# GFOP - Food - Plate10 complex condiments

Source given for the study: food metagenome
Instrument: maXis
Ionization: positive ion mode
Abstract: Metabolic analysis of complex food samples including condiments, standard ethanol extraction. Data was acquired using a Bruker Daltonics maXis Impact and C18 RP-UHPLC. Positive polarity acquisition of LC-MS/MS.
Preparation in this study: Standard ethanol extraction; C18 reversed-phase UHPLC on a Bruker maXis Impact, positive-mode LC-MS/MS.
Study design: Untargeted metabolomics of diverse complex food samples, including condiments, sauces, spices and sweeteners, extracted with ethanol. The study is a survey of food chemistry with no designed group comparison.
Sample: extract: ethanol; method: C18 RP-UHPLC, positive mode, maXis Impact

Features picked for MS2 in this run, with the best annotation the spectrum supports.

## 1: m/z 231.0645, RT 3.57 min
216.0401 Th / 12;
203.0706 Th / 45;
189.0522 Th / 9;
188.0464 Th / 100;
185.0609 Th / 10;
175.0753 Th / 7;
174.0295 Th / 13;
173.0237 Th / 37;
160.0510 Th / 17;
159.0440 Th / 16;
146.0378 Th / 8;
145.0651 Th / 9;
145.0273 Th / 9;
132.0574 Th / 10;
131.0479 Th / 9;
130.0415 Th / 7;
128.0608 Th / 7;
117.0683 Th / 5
Composition C13H11O4+; not identified further.
Fragment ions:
- 131.0479: C9H7O+
- 145.0273: C9H5O2+ (C4H6O2 lost)
- 145.0651: C10H9O+ (C3H2O3 lost)
- 159.0440: C10H7O2+ (C3H4O2 lost)
- 160.0510: C10H8O2+•
- 175.0753: C11H11O2+ (C2O2 lost)
- 188.0464: C11H8O3+•
- 203.0706: C12H11O3+ (CO lost)

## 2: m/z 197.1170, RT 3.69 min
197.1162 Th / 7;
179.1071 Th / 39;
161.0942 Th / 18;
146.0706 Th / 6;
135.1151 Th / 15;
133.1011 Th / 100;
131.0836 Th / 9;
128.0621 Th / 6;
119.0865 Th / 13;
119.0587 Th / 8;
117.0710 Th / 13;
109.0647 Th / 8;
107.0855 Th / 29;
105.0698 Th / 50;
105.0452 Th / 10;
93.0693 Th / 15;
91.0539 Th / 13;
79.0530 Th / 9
[M+H]+, C11H16O3, CC1(C)CC(O)CC2(C)OC(=O)C=C12, Loliolide [level 2] A positional isomer or stereoisomer could give the same spectrum.
Fragment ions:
- 91.0539: C7H7+
- 93.0693: C7H9+
- 105.0698: C8H9+ (C3H8O3 lost)
- 107.0855: C8H11+ (C3H6O3 lost)
- 109.0647: C7H9O+ (C4H8O2 lost)
- 133.1011: C10H13+ (CH2O2 + H2O lost)
- 179.1071: C11H15O2+ (H2O lost)
- 197.1162: C11H17O3+ (precursor)

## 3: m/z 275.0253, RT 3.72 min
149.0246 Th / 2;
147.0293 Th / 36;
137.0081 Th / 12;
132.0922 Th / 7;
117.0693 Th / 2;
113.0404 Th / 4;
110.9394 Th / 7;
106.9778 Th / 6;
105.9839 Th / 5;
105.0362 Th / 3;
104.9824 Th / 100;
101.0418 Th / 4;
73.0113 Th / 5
No confident match or formula.

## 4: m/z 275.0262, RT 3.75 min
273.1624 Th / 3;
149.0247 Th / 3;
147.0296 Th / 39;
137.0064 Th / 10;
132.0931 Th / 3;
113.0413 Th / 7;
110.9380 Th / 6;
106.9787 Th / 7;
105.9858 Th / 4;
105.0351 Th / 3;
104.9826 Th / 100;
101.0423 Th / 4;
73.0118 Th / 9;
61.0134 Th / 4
Not annotated.

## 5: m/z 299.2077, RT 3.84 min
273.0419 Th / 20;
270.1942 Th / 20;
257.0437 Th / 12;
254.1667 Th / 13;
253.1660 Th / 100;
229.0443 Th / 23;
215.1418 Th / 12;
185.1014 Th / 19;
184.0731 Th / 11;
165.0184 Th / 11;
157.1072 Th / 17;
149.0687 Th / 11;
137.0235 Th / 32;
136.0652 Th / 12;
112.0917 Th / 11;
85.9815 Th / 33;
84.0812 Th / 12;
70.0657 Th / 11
Not annotated.

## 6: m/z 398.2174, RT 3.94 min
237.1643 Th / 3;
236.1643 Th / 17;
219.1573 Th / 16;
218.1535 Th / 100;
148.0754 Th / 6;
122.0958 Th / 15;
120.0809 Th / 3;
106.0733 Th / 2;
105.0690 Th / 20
Ion C20H32NO7+, likely [M+H]+ of C20H31NO7; structure open.
Fragment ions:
- 105.0690: C8H9+
- 122.0958: C8H12N+
- 148.0754: C9H10NO+
- 218.1535: C14H20NO+
- 236.1643: C14H22NO2+

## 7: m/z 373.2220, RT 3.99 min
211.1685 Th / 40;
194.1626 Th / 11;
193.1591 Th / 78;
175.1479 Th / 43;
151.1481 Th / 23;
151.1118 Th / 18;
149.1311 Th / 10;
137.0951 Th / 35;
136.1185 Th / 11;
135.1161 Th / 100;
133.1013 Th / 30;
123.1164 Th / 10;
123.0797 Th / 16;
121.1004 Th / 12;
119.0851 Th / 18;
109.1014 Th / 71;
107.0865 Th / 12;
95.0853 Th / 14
Composition C19H33O7+; not identified further. Likely class: Fatty Acyls.
Fragment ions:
- 95.0853: C7H11+
- 109.1014: C8H13+
- 119.0851: C9H11+
- 121.1004: C9H13+
- 123.0797: C8H11O+
- 123.1164: C9H15+
- 133.1013: C10H13+
- 135.1161: C10H15+
- 137.0951: C9H13O+
- 151.1118: C10H15O+
- 151.1481: C11H19+
- 175.1479: C13H19+
- 193.1591: C13H21O+
- 211.1685: C13H23O2+

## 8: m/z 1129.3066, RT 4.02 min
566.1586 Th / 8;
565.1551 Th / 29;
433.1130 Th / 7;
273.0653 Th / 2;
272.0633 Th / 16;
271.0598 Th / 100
Composition C52H57O28+; not identified further.
Chance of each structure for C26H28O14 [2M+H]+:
- Apiin, O=c1cc(-c2ccc(O)cc2)oc2cc(OC3OC(CO)C(O)C(O)C3OC3OCC(O)(CO)C3O)cc(O)c12 (0.17)
- none of these (0.83)
Fragment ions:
- 271.0598: C15H11O5+
- 433.1130: C21H21O10+

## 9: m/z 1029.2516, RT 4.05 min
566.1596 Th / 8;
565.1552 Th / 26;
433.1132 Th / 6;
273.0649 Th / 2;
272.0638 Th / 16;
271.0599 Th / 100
Unknown.

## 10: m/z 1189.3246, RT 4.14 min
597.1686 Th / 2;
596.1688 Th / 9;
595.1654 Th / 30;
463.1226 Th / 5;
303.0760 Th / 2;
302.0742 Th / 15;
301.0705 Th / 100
Composition C54H61O30+; not identified further.
Fragment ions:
- 301.0705: C16H13O6+
- 463.1226: C22H23O11+

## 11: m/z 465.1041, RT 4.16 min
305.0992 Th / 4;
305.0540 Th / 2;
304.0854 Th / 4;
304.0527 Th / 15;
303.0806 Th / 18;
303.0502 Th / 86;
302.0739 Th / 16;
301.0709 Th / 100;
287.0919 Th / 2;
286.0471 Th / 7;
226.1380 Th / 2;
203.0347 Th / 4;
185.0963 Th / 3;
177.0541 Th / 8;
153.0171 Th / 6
Composition C21H21O12+; not identified further.
Fragment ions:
- 153.0171: C7H5O4+
- 177.0541: C10H9O3+
- 301.0709: C16H13O6+
- 303.0502: C15H11O7+

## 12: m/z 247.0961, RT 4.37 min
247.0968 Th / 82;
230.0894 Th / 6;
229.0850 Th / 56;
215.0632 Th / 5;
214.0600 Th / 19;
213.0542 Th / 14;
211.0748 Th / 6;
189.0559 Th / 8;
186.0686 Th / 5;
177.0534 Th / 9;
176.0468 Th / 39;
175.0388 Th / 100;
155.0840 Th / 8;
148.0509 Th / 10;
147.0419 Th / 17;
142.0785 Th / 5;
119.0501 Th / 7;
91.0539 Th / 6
Marmesin, C14H14O4, [M+H]+, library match (level 2). SMILES CC(C)(O)C1Cc2cc3ccc(=O)oc3cc2O1 Regioisomers cannot be ruled out by MS2. (Phenylpropanoids and polyketides / Coumarins and derivatives).
Fragment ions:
- 91.0539: C7H7+ benzyl/tropylium
- 148.0509: C9H8O2+•
- 175.0388: C10H7O3+ (C4H8O lost)
- 176.0468: C10H8O3+•
- 177.0534: C10H9O3+ (C4H6O lost)
- 211.0748: C14H11O2+ (2 H2O lost)
- 213.0542: C13H9O3+ (CH6O lost)
- 229.0850: C14H13O3+ (H2O lost)
- 247.0968: C14H15O4+ (precursor)

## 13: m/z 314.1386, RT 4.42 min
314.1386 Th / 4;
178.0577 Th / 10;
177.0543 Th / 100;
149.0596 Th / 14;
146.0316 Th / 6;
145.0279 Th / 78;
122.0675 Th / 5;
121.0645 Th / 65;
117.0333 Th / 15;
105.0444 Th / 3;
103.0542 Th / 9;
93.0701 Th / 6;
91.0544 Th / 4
[M+H]+ of feruloyltyramine (C18H19NO4); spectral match. c1cc(O)ccc1CCNC(=O)C=Cc1ccc(O)c(OC)c1 Stereochemistry is not determined.
Fragment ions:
- 91.0544: C7H7+ benzyl/tropylium
- 93.0701: C7H9+
- 103.0542: C8H7+
- 117.0333: C8H5O+
- 121.0645: C8H9O+ (*CCc1ccc(O)cc1)
- 145.0279: C9H5O2+
- 149.0596: C9H9O2+ (*C=Cc1ccc(O)c(OC)c1)
- 177.0543: C10H9O3+ feruloyl acylium
- 314.1386: C18H20NO4+ (precursor)

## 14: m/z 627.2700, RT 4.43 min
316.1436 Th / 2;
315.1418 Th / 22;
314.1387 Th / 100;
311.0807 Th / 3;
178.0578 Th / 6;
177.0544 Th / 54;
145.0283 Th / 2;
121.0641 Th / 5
Composition C36H39N2O8+; not identified further. Likely class: Phenols.
Fragment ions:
- 121.0641: C8H9O+
- 177.0544: C10H9O3+
- 314.1387: C18H20NO4+

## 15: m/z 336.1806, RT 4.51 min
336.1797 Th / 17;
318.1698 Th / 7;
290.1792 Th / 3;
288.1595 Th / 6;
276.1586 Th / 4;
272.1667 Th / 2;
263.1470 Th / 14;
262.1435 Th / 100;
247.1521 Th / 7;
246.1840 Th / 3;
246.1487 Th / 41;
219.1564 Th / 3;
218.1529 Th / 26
Ion C18H26NO5+, likely [M+H]+ of C18H25NO5; structure open.
Chance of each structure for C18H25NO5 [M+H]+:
- CC1CC(C2CCC34OC(CCC35CC(C)C(=O)O5)CN24)OC1=O (0.25)
- CC1CC(C2CCC34OC(CCC35CC(=O)C(C)O5)CN24)OC1=O (0.12)
- CC1CC(C2CCC3N2CC=CCC32OC(=O)C(C)C2O)OC1=O (in silico) (0.03)
- none of these (0.60)
Fragment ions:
- 218.1529: C14H20NO+
- 246.1487: C15H20NO2+ (C3H6O3 lost)
- 262.1435: C15H20NO3+ (C3H6O2 lost)
- 276.1586: C16H22NO3+ (C2H4O2 lost)
- 288.1595: C17H22NO3+ (CH4O2 lost)
- 318.1698: C18H24NO4+ (H2O lost)
- 336.1797: C18H26NO5+ (precursor)

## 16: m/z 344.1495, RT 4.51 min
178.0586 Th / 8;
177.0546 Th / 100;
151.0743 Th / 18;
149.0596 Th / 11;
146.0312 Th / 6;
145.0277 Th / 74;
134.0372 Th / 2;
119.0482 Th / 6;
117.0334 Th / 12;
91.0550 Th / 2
Level 2: n-feruloyl-3-methoxytyramine | C19H21NO5 | [M+H]+ | COc1cc(C=CC(O)=NCCc2ccc(O)c(OC)c2)ccc1O.
Fragment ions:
- 117.0334: C8H5O+
- 119.0482: C8H7O+
- 145.0277: C9H5O2+
- 149.0596: C9H9O2+
- 151.0743: C9H11O2+
- 177.0546: C10H9O3+

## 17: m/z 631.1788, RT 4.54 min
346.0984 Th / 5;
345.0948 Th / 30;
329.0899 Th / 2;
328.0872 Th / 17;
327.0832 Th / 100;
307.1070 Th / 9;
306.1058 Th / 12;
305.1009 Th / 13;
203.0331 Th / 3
Composition C32H32NaO12+; not identified further.
Fragment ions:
- 305.1009: C16H17O6+
- 306.1058: C14H19NaO6+•
- 327.0832: C16H16NaO6+

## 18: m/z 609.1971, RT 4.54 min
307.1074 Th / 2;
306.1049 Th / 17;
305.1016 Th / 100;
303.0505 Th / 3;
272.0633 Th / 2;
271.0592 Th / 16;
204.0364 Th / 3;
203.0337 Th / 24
Composition C32H33O12+; not identified further. This ion alone may not settle the call.
Fragment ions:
- 203.0337: C11H7O4+
- 271.0592: C15H11O5+
- 305.1016: C16H17O6+

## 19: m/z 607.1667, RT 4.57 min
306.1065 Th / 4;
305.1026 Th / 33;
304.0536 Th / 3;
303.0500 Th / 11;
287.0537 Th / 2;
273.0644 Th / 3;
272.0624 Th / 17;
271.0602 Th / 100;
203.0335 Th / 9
Composition C28H31O15+; not identified further. Likely class: Flavonoids.
Fragment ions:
- 203.0335: C11H7O4+
- 271.0602: C15H11O5+
- 303.0500: C15H11O7+

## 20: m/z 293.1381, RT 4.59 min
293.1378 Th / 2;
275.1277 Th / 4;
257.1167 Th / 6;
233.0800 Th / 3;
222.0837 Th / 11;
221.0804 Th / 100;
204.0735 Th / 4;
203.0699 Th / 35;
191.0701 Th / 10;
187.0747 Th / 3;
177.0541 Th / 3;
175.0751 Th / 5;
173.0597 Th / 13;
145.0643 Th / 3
Composition C16H21O5+; not identified further. Likely class: Benzopyrans.
Chance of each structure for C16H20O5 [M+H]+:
- Coriandrone B, COc1cc2c(c3c1CC(O)C(C)(C)O3)C(=O)OC(C)C2 (0.14)
- C=C(C)C(O)Cc1c(OC)cc2c(c1O)C(=O)OC(C)C2 (0.07)
- COc1cc2c(c(O)c1CC1OC1(C)C)C(=O)OC(C)C2 (in silico) (0.05)
- Coriandrone A, COc1cc2c(c3c1CC(C(C)(C)O)O3)C(=O)OC(C)C2 (0.05)
- none of these (0.69)
Fragment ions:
- 173.0597: C11H9O2+
- 175.0751: C11H11O2+
- 191.0701: C11H11O3+
- 203.0699: C12H11O3+ (C4H10O2 lost)
- 221.0804: C12H13O4+ (C4H8O lost)
- 257.1167: C16H17O3+ (2 H2O lost)
- 275.1277: C16H19O4+ (H2O lost)
- 293.1378: C16H21O5+ (precursor)

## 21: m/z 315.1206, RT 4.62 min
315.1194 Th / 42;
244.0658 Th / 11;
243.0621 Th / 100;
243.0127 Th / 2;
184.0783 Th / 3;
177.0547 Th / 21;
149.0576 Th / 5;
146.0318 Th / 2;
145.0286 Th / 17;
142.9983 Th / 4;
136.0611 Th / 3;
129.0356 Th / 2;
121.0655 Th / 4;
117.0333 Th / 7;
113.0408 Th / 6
Composition C16H20NaO5+; not identified further. Likely class: Benzopyrans. This ion alone may not settle the call.
Fragment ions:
- 117.0333: C8H5O+
- 145.0286: C9H5O2+
- 149.0576: C7H10NaO2+
- 177.0547: C10H9O3+
- 243.0621: C12H12NaO4+ (C4H8O lost)
- 315.1194: C16H20NaO5+ (precursor)

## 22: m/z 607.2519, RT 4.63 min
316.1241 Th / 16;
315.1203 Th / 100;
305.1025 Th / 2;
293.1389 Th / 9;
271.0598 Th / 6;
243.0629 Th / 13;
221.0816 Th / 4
Composition C32H40NaO10+; not identified further. Likely class: Benzopyrans. This ion alone may not settle the call.
Fragment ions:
- 243.0629: C12H12NaO4+
- 271.0598: C15H11O5+
- 315.1203: C16H20NaO5+

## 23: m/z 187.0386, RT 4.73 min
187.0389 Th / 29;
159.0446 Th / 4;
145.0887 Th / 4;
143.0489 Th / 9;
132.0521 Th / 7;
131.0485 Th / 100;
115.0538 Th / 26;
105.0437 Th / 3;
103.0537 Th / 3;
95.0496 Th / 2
Composition C11H7O3+; not identified further.
Fragment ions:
- 115.0538: C9H7+ (C2O3 lost)
- 131.0485: C9H7O+ (C2O2 lost)
- 143.0489: C10H7O+ (CO2 lost)
- 159.0446: C10H7O2+ (CO lost)
- 187.0389: C11H7O3+ (precursor)

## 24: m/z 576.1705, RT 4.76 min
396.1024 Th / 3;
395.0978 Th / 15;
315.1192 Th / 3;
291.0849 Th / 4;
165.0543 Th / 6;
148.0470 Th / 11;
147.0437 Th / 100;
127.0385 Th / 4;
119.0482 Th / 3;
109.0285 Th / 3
Ion C27H30NO13+, likely [M+NH4]+ of C27H26O13; structure open.
Chance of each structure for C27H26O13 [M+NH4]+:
- O=C(O)CC(=O)OCC1OC(OC(=O)C=Cc2ccc(O)cc2)C(O)C(OC(=O)C=Cc2ccc(O)cc2)C1O (in silico) (0.13)
- O=C(O)CC(=O)OCC1OC(OC(=O)C=Cc2ccc(O)cc2)C(OC(=O)C=Cc2ccc(O)cc2)C(O)C1O (in silico) (0.04)
- none of these (0.83)
Fragment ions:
- 127.0385: C6H7O3+
- 147.0437: C9H7O2+
- 165.0543: C9H9O3+
- 395.0978: C18H19O10+

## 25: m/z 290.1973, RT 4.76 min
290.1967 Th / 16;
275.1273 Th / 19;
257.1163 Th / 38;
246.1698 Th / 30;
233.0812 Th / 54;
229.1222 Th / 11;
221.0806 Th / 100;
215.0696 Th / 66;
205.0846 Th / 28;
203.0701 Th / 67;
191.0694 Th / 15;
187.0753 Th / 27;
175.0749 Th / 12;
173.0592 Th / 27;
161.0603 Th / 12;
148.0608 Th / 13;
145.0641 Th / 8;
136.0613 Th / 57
Unassigned.

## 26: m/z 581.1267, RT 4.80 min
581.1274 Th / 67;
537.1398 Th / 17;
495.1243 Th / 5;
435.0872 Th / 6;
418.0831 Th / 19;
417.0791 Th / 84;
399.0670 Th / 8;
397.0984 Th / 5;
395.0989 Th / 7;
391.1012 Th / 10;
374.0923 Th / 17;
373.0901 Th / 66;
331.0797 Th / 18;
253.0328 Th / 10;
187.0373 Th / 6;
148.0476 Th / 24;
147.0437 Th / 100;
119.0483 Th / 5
Ion C27H26NaO13+, likely [M+Na]+ of C27H26O13; structure open.
Chance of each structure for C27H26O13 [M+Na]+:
- O=C(O)CC(=O)OCC1OC(OC(=O)C=Cc2ccc(O)cc2)C(O)C(OC(=O)C=Cc2ccc(O)cc2)C1O (in silico) (0.09)
- O=C(O)CC(=O)OCC1OC(OC(=O)C=Cc2ccc(O)cc2)C(OC(=O)C=Cc2ccc(O)cc2)C(O)C1O (in silico) (0.06)
- O=C(O)CC(=O)OCC1OC(OC(=O)C=Cc2ccc(O)cc2)C(O)C(O)C1OC(=O)C=Cc1ccc(O)cc1 (in silico) (0.03)
- none of these (0.82)
Fragment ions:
- 119.0483: C8H7O+
- 147.0437: C9H7O2+
- 253.0328: C11H9O7+
- 331.0797: C17H15O7+
- 373.0901: C19H17O8+
- 391.1012: C19H19O9+
- 399.0670: C18H16NaO9+
- 435.0872: C18H20NaO11+
- 495.1243: C24H24NaO10+ (C3H2O3 lost)
- 581.1274: C27H26NaO13+ (precursor)

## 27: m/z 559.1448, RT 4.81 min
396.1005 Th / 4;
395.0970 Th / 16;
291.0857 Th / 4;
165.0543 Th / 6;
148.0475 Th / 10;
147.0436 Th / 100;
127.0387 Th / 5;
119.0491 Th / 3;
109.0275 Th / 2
Ion C27H27O13+, likely [M+H]+ of C27H26O13; structure open.
Chance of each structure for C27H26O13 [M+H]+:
- O=C(O)CC(=O)OCC1OC(OC(=O)C=Cc2ccc(O)cc2)C(O)C(OC(=O)C=Cc2ccc(O)cc2)C1O (in silico) (0.17)
- O=C(O)CC(=O)OCC1OC(OC(=O)C=Cc2ccc(O)cc2)C(OC(=O)C=Cc2ccc(O)cc2)C(O)C1O (in silico) (0.03)
- none of these (0.80)
Fragment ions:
- 127.0387: C6H7O3+
- 147.0436: C9H7O2+
- 165.0543: C9H9O3+
- 395.0970: C18H19O10+

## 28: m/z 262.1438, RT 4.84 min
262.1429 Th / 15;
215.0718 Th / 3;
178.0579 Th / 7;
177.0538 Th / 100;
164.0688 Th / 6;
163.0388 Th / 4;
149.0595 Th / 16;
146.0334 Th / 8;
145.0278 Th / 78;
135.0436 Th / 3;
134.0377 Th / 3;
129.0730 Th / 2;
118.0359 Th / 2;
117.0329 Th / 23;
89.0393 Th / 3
Composition C15H20NO3+; not identified further. Likely class: Cinnamic acids and derivatives.
Fragment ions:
- 117.0329: C8H5O+
- 145.0278: C9H5O2+
- 149.0595: C9H9O2+
- 177.0538: C10H9O3+ (C5H11N lost)
- 262.1429: C15H20NO3+ (precursor)

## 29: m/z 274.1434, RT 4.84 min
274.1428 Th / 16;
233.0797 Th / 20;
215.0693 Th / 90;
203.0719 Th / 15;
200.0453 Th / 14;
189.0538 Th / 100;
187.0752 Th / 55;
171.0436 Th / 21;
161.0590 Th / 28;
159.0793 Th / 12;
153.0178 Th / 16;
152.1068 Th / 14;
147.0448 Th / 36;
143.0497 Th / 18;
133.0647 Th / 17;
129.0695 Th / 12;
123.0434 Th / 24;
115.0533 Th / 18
Composition C16H20NO3+; not identified further.
Chance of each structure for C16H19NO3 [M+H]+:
- O=C(C=CC=Cc1ccc(O)c(O)c1)N1CCCCC1 (0.36)
- none of these (0.64)
Fragment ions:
- 115.0533: C9H7+
- 123.0434: C7H7O2+
- 129.0695: C10H9+
- 133.0647: C9H9O+
- 143.0497: C10H7O+
- 152.1068: C9H14NO+
- 159.0793: C11H11O+
- 161.0590: C10H9O2+
- 171.0436: C11H7O2+
- 187.0752: C12H11O2+ (C4H9NO lost)
- 189.0538: C11H9O3+ (C5H11N lost)
- 200.0453: C12H8O3+•
- 215.0693: C13H11O3+ (C3H9N lost)
- 274.1428: C16H20NO3+ (precursor)
